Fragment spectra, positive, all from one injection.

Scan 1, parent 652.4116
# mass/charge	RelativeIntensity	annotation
89.0599	100	C4H9O2+
133.0861	68	C6H13O3+
177.1124	16	C8H17O4+
87.0442	16	C4H7O2+
635.3848	5	C28H59O15+ (NH3 lost)
131.0705	5	C6H11O3+
221.1391	3	C10H21O5+
175.0965	3	C8H15O4+
117.0914	2	C6H13O2+
283.1756	2
107.0705	2
327.2011	1
86.0966	1
ID: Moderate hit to HO-PEG14-OH, OCCOCCOCCOCCOCCOCCOCCOCCOCCOCCOCCOCCOCCOCCO; C28H58O15 as [M+NH4]+. The formula is firmer than the structure. Elutes at 4.8 min.

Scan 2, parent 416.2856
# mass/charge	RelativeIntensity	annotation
89.0598	100	C4H9O2+
399.2592	74	C18H39O9+ (NH3 lost)
133.0860	70	C6H13O3+
99.0805	49	C6H11O+
143.1068	35	C8H15O2+
81.0701	24	C6H9+
239.1490	19	C10H23O6+
177.1125	18	C8H17O4+
87.0442	16	C4H7O2+
103.0754	15	C5H11O2+
381.1555	12
363.1440	11
381.1167	11
187.1329	10	C10H19O3+
195.1227	10	C8H19O5+
335.1490	9
317.1379	7
345.1331	7
335.1122	7
147.1017	6	C7H15O3+
381.2468	6
353.1226	5
ID: C18H42NO9+; most likely C18H38O9 as [M+NH4]+. No structure assigned. Elutes at 4.7 min.

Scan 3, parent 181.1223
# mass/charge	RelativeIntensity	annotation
123.0805	100
121.1013	42
95.0492	39	C6H7O+ (C5H10O lost)
123.0442	19	C7H7O2+ (C4H10 lost)
105.0700	19	C8H9+ (C3H8O2 lost)
145.1013	16	C11H13+ (2 H2O lost)
163.1119	13	C11H15O+ (H2O lost)
93.0700	13	C7H9+ (C4H8O2 lost)
181.1221	12	C11H17O2+ (precursor)
109.0649	12	C7H9O+ (C4H8O lost)
81.0701	10	C6H9+
95.0856	10	C7H11+ (C4H6O2 lost)
107.0856	8	C8H11+ (C3H6O2 lost)
111.0805	6	C7H11O+ (C4H6O lost)
135.0805	6	C9H11O+ (C2H6O lost)
139.1119	5	C9H15O+ (C2H2O lost)
121.0649	5	C8H9O+ (C3H8O lost)
99.0441	5	C5H7O2+ (C6H10 lost)
139.0754	5	C8H11O2+ (C3H6 lost)
85.0649	4	C5H9O+ (C6H8O lost)
163.0759	4
135.1169	4	C10H15+ (CH2O2 lost)
ID: Composition C11H17O2+; not identified further. Elutes at 4.9 min.

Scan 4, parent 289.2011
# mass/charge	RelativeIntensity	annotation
153.0912	100	C9H13O2+
169.1225	94	C10H17O2+
123.1169	54	C9H15+
107.0856	48	C8H11+
179.1068	33
139.0755	32	C8H11O2+
93.0700	24	C7H9+
151.1119	24	C10H15O+
125.0962	21	C8H13O+
209.1538	19	C13H21O2+ (C2H8O3 lost)
141.0547	19	C7H9O3+
197.1173	18
133.1013	17	C10H13+
215.1283	16	C11H19O4+ (C4H10O lost)
83.0857	16	C6H11+
149.1327	12	C11H17+
163.1483	12	C12H19+
235.1696	12	C15H23O2+ (3 H2O lost)
195.1381	11	C12H19O2+ (C3H10O3 lost)
109.1013	11	C8H13+
121.1013	11
171.1020	10	C9H15O3+
ID: C15H29O5+; most likely C15H28O5 as [M+H]+. No structure assigned. Elutes at 4.8 min.

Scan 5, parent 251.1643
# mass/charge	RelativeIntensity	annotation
117.0911	100	C6H13O2+
83.0493	69	C5H7O+
233.1536	58	C15H21O2+ (H2O lost)
215.1433	44	C15H19O+ (2 H2O lost)
123.0805	38
149.0963	36	C10H13O+
109.0649	32	C7H9O+
191.1432	32	C13H19O+ (C2H4O2 lost)
177.0912	30	C11H13O2+ (C4H10O lost)
107.0856	30	C8H11+
175.1119	26	C12H15O+ (C3H8O2 lost)
135.0805	20	C9H11O+
151.1119	19	C10H15O+
133.1013	18	C10H13+
163.1119	18	C11H15O+ (C4H8O2 lost)
233.1173	18
145.1013	17	C11H13+
173.1327	17	C13H17+ (C2H6O3 lost)
99.0805	17	C6H11O+
93.0699	17	C7H9+
105.0700	16	C8H9+
175.1330	16	C9H19O3+ (C6H4 lost)
ID: C15H23O3+; most likely C15H22O3 as [M+H]+. No structure assigned. Elutes at 4.8 min.

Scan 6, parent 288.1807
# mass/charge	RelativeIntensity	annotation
235.1332	100	C14H19O3+ (2 H2O + NH3 lost)
253.1438	99	C14H21O4+ (H2O + NH3 lost)
217.1227	73	C14H17O2+ (H9NO3 lost)
235.1698	71
271.1543	45	C14H23O5+ (NH3 lost)
109.1013	38	C8H13+
207.1382	35	C13H19O2+ (CH7NO3 lost)
109.0649	35	C7H9O+
99.0442	35	C5H7O2+
189.1276	32	C13H17O+ (CH9NO4 lost)
95.0493	28	C6H7O+
167.1069	26	C10H15O2+
97.0649	24	C6H9O+
99.0806	22	C6H11O+
153.0912	22	C9H13O2+
139.1119	22	C9H15O+
175.1120	22	C12H15O+
107.0857	20	C8H11+
123.0806	20
121.1013	20
163.1120	19	C11H15O+
159.0806	18	C11H11O+
ID: Composition C14H26NO5+; not identified further. Elutes at 4.8 min.

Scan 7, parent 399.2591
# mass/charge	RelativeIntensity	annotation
133.0860	100	C6H13O3+
89.0598	89	C4H9O2+
99.0805	36	C6H11O+
143.1068	24	C8H15O2+
81.0701	21	C6H9+
87.0442	17	C4H7O2+
364.1457	15
151.0966	14	C6H15O4+
231.1593	10
382.1575	10
135.0806	8	C9H11O+
346.1353	7
381.1793	7
318.1401	7
99.0441	7	C5H7O2+
187.1329	6	C10H19O3+
109.0648	6	C7H9O+
336.1510	5
363.1649	5
249.1702	5	C12H25O5+
107.0858	5	C8H11+
93.0699	5	C7H9+
ID: C18H39O9+; most likely C18H38O9 as [M+H]+. No structure assigned. Class: Organooxygen compounds. Elutes at 4.8 min.
Possible structures for C18H38O9 [M+H]+ (probability): CCC(CO)(COCCOCCOCCO)COCCOCCOCCO (in silico) (8%); CCC(COCCOCCO)(COCCOCCO)COCCOCCO (5%); something else (87%)

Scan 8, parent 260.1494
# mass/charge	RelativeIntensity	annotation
183.1017	100	C10H15O3+ (C2H7NO2 lost)
165.0912	33	C10H13O2+ (C2H9NO3 lost)
123.0805	31
99.0441	21	C5H7O2+
119.0856	20	C9H11+
243.1231	14	C12H19O5+ (NH3 lost)
147.0805	12	C10H11O+
143.1068	9	C8H15O2+
155.1068	9	C9H15O2+
95.0856	8	C7H11+
207.1019	7	C12H15O3+ (2 H2O + NH3 lost)
137.0962	7	C9H13O+
127.0754	5	C7H11O2+
207.1380	5
225.1484	5
225.1127	4	C12H17O4+ (H2O + NH3 lost)
125.0598	4	C7H9O2+
81.0701	4
141.0911	4
125.0961	3
93.0700	3
179.1069	3
ID: Composition C12H22NO5+; not identified further. Elutes at 4.8 min.

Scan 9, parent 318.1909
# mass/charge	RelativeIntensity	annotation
265.1437	100	C15H21O4+ (2 H2O + NH3 lost)
99.0442	28	C5H7O2+
247.1332	20	C15H19O3+ (H9NO3 lost)
121.1013	16
183.1018	15	C10H15O3+
283.1542	13	C15H23O5+ (H2O + NH3 lost)
205.1225	9	C13H17O2+
181.0861	8
93.0700	7	C7H9+
85.0650	6	C5H9O+
219.1383	6	C14H19O2+ (CH9NO4 lost)
109.0649	6	C7H9O+
101.0598	6	C5H9O2+
165.0912	5	C10H13O2+
123.0805	5
229.1227	5	C15H17O2+ (H11NO4 lost)
137.0962	5	C9H13O+
187.1118	4	C13H15O+
167.1069	4
201.1276	3
207.1015	3
189.0913	2
ID: C15H28NO6+; most likely C15H24O6 as [M+NH4]+. No structure assigned. Elutes at 4.7 min.

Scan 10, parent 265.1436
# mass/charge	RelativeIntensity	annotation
265.1427	100	C15H21O4+ (precursor)
99.0441	58	C5H7O2+
131.0704	54	C6H11O3+
205.1225	49	C13H17O2+ (C2H4O2 lost)
247.1321	46
187.1119	38	C13H15O+ (C2H6O3 lost)
121.1013	37
93.0700	36	C7H9+
85.0650	36	C5H9O+
229.1223	26	C15H17O2+ (2 H2O lost)
159.1171	23	C12H15+
123.0805	22
145.1013	21	C11H13+
109.0649	20	C7H9O+
189.0911	19	C12H13O2+ (C3H8O2 lost)
201.1273	18	C14H17O+ (CH2O2 + H2O lost)
149.0963	17	C10H13O+
101.0599	16	C5H9O2+
181.0860	16	C10H13O3+ (C5H8O lost)
161.0961	15	C11H13O+
219.1377	15	C14H19O2+ (CH2O2 lost)
207.1019	15	C12H15O3+ (C3H6O lost)
ID: Composition C15H21O4+; not identified further. Elutes at 4.7 min.

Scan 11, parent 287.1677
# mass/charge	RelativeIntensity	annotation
287.1680	100	C15H27O3S+ (precursor)
135.1169	26	C10H15+
269.1567	24	C15H25O2S+ (H2O lost)
201.1640	19	C15H21+ (H6O3S lost)
161.1327	18	C12H17+
107.0856	16	C8H11+
147.1170	15	C11H15+
159.1171	14	C12H15+
121.1012	14
251.1445	13
145.1013	12	C11H13+
119.0856	11	C9H11+
117.0369	11	C5H9OS+
133.1012	10	C10H13+
95.0856	10	C7H11+
175.1481	9	C13H19+
109.1013	9	C8H13+
163.1119	9	C11H15O+
105.0700	8	C8H9+
109.0649	8	C7H9O+
93.0700	8	C7H9+
123.1170	8	C9H15+
ID: Composition C15H27O3S+; not identified further. Elutes at 4.7 min.

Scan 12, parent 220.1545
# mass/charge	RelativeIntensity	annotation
98.0965	100	C6H12N+
134.1176	89	C6H16NO2+ (C4H6O2 lost)
116.1070	46	C6H14NO+
160.0969	35	C7H14NO3+ (C3H8O lost)
142.0864	27	C7H12NO2+ (C3H10O2 lost)
81.0701	2
220.1543	2	C10H22NO4+ (precursor)
135.0804	2
93.0699	1
79.0545	1
ID: Composition C10H22NO4+; not identified further. Class: Carboxylic acids and derivatives. Elutes at 4.7 min.

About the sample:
Source given for the study: environmental samples
MS platform: Q Exactive
Preparation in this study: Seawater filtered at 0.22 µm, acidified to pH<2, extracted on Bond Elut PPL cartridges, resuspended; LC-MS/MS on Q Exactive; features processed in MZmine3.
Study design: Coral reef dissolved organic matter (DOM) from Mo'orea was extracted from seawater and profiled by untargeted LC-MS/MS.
Material: seawater DOM (PPL extract)
Setting: coral reef, Mo'orea
Method: Q Exactive LC-MS/MS, PPL extract
Project: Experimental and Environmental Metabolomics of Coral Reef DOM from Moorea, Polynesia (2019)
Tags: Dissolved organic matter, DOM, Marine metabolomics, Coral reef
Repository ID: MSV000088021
